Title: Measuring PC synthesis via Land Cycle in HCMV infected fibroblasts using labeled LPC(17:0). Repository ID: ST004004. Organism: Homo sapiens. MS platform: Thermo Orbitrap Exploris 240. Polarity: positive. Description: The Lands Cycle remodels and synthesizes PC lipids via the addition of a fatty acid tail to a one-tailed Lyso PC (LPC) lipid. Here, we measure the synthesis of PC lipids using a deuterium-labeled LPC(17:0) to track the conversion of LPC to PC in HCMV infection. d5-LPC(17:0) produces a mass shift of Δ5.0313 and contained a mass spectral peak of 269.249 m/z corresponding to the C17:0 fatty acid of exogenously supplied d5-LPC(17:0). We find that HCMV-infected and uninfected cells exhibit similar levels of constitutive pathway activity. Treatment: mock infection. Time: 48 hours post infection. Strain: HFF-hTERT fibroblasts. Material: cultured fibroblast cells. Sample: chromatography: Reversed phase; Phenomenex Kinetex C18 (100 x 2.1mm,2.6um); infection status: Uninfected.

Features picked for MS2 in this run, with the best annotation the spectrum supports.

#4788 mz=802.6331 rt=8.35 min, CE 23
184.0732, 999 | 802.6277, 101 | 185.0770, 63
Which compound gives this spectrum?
C45H89NO8P+; most likely C45H88NO8P as [M+H]+. No structure assigned.

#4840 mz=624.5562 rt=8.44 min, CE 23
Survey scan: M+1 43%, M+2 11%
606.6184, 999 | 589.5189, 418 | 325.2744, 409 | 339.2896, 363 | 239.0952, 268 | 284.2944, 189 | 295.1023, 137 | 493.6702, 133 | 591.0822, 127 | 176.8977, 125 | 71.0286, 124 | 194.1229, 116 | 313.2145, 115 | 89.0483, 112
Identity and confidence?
[M+NH4]+ of DG 17:1_18:1, C38H70O5 (rule-based lipid annotation).

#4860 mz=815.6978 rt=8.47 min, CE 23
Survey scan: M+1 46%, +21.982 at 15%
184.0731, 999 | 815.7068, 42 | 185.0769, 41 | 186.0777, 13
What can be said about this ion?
Lipid SM 42:1;O2 (C47H95N2O6P, [M+H]+); chains and positions are not fixed.

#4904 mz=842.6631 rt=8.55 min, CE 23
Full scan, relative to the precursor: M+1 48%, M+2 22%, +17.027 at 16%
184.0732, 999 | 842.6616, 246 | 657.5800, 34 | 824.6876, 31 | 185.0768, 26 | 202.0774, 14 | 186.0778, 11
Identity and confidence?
[M+H]+ of PC 40:2, C48H92NO8P (rule-based lipid annotation). Only the total of carbons and double bonds is known.

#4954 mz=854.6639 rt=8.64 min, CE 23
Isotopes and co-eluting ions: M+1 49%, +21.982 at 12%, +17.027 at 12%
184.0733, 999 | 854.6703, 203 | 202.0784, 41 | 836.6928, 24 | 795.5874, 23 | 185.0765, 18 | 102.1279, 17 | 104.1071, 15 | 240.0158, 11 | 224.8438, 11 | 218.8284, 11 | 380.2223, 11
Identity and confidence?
Ion formula probably C49H93NO8P+.
